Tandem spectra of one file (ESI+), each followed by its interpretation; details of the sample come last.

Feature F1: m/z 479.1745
# big peaks (over 50%)
185.0798 [C9H13O4+] / 209.0812 [C11H13O4+] / 227.0908 [C11H15O5+] / 281.0999 [C14H17O6+]
# mid-size peaks (15 to 50%)
133.0476 / 167.0641 / 194.0571 [C10H10O4+•] / 197.0813 [C10H13O4+] / 228.0937 / 252.0961 / 263.0902 [C14H15O5+] / 299.1084 / 311.1161
# small peaks (up to 15%)
317.1219
Identity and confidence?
Level 3: C20H30O13 | [M+H]+ | Kelampayoside A or isomer | COc1cc(OC2OC(COC3OCC(O)(CO)C3O)C(O)C(O)C2O)cc(OC)c1OC Alternative with the same formula: 2-[(3,4,5-trihydroxyoxan-2-yl)oxymethyl]-6-(3,4,5-trimethoxyphenoxy)oxane-3,4,5-triol (COc1cc(OC2OC(COC3OCC(O)C(O)C3O)C(O)C(O)C2O)cc(OC)c1OC). Observed at 149 s.

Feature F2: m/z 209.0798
# big peaks (over 50%)
209.0801 [C11H13O4+ (precursor)]
# mid-size peaks (15 to 50%)
177.0540 [C10H9O3+ (CH4O lost)]
# small peaks (up to 15%)
121.0637 [C8H9O+ (C3H4O3 lost)] / 145.0296 / 147.0465 / 148.0523 / 149.0585 [C9H9O2+ (C2H4O2 lost)] / 150.0650 / 163.0374 / 163.0780 / 178.0548 / 181.0856 [C10H13O3+ (CO lost)] / 191.0697 [C11H11O3+ (H2O lost)] / 194.0565
Annotation?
Likely formula C11H12O4 ([M+H]+, ion C11H13O4+). Observed at 195 s.
Chance of each structure for C11H12O4 [M+H]+: Sinapaldehyde, COc1cc(C=CC=O)cc(OC)c1O, p=0.34; Methyl ferulate, COC(=O)C=Cc1ccc(O)c(OC)c1, p=0.04; other, p=0.62

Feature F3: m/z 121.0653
# big peaks (over 50%)
121.0644 [C8H9O+ (precursor)]
# mid-size peaks (15 to 50%)
91.0575 / 93.0707 [C7H9+ (CO lost)]
What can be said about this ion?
The ion is C8H9O+. Observed at 292 s.

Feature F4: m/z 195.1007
# big peaks (over 50%)
167.0706 [C9H11O3+ (C2H4 lost)] / 195.1002 [C11H15O3+ (precursor)]
# mid-size peaks (15 to 50%)
95.0491 [C6H7O+]
# small peaks (up to 15%)
177.0791
Annotation?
Likely formula C11H14O3 ([M+H]+, ion C11H15O3+). Observed at 314 s.
Chance of each structure for C11H14O3 [M+H]+: Ethyl 4-ethoxybenzoate, CCOC(=O)c1ccc(OCC)cc1, p=0.41; 2-(1-ethoxyethenyl)-4-methoxyphenol, C=C(OCC)c1cc(OC)ccc1O, p=0.05; ethyl 3-oxobicyclo[2.2.2]oct-4-ene-2-carboxylate, CCOC(=O)C1C(=O)C2=CCC1CC2, p=0.04; other, p=0.50

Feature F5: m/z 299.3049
# big peaks (over 50%)
268.2635 [C17H34NO+ (CH5N lost)] / 299.3038 [C18H39N2O+ (precursor)]
# mid-size peaks (15 to 50%)
269.2723
# small peaks (up to 15%)
137.1290 / 167.1452 / 168.0744 / 193.1926 / 232.8657 / 257.2363 / 280.2269 / 280.2669 / 281.9552 / 282.2697 / 283.2719 [C17H35N2O+ (CH4 lost)]
Which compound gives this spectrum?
Likely formula C18H38N2O ([M+H]+, ion C18H39N2O+). Observed at 316 s.

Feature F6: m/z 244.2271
# big peaks (over 50%)
244.2276 [C14H30NO2+ (precursor)]
# mid-size peaks (15 to 50%)
226.2160 [C14H28NO+ (H2O lost)] / 227.1996 [C14H27O2+ (NH3 lost)]
# small peaks (up to 15%)
97.1027 / 142.0974 / 183.1040 / 214.1420
Best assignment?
The ion is C14H30NO2+. Observed at 323 s.
Chance of each structure for C14H29NO2 [M+H]+: N-lauroylethanolamine, CCCCCCCCCCCC(=O)NCCO, p=0.14; 14-aminotetradecanoic Acid, NCCCCCCCCCCCCCC(=O)O, p=0.09; other, p=0.77

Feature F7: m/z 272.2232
# big peaks (over 50%)
90.0553 [C3H8NO2+]
# mid-size peaks (15 to 50%)
107.0851 [C8H11+] / 237.2207 / 255.2260 / 272.2198 [C15H30NO3+ (precursor)]
# small peaks (up to 15%)
92.0292 / 135.1137 / 183.1718 / 200.0268 / 219.2058 / 253.1551 / 254.2641
What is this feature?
Likely formula C15H29NO3 ([M+H]+, ion C15H30NO3+). Likely class: Carboxylic acids and derivatives. Observed at 347 s.
Chance of each structure for C15H29NO3 [M+H]+: N-Dodecanoyl-N-methylglycine, CCCCCCCCCCCC(=O)N(C)CC(=O)O, p=0.18; 2-(dodecanoylamino)propanoic acid, CCCCCCCCCCCC(=O)NC(C)C(=O)O, p=0.04; other, p=0.78

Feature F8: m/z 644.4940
# big peaks (over 50%)
644.4934 [C32H70NO11+ (precursor)]
# mid-size peaks (15 to 50%)
133.0850 [C6H13O3+]
# small peaks (up to 15%)
89.0607 [C4H9O2+] / 169.1942 [C12H25+] / 177.1111 [C8H17O4+] / 217.1170 / 229.1572 [C16H21O+] / 257.2449 / 285.2274 / 301.2694 / 327.1936 [C21H27O3+] / 459.2820 [C20H43O11+] / 627.4621 / 629.4492
Annotation?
Likely formula C32H66O11 ([M+NH4]+, ion C32H70NO11+). Observed at 393 s.
Chance of each structure for C32H66O11 [M+NH4]+: CCCCCCCCCCCCOCCOCCOCCOCCOCCOCCOCCOCCOCCOCCO, p=0.43; other, p=0.57

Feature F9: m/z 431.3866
# big peaks (over 50%)
413.3768 [C29H49O+ (H2O lost)]
# mid-size peaks (15 to 50%)
395.3688 [C29H47+ (2 H2O lost)] / 414.3797
# small peaks (up to 15%)
95.0819 / 97.1019 [C7H13+] / 107.0816 / 175.1148 / 201.1588 / 259.2015 / 396.3633 / 409.2782 / 415.3821 / 429.1682 / 429.3646
Which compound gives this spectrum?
The ion is C29H51O2+. Observed at 468 s.

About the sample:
Organism: Homo sapiens
Instrument: maXis
Preparation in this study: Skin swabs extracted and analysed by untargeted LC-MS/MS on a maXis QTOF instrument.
Clinical group: healthy
Material: skin swab
Project: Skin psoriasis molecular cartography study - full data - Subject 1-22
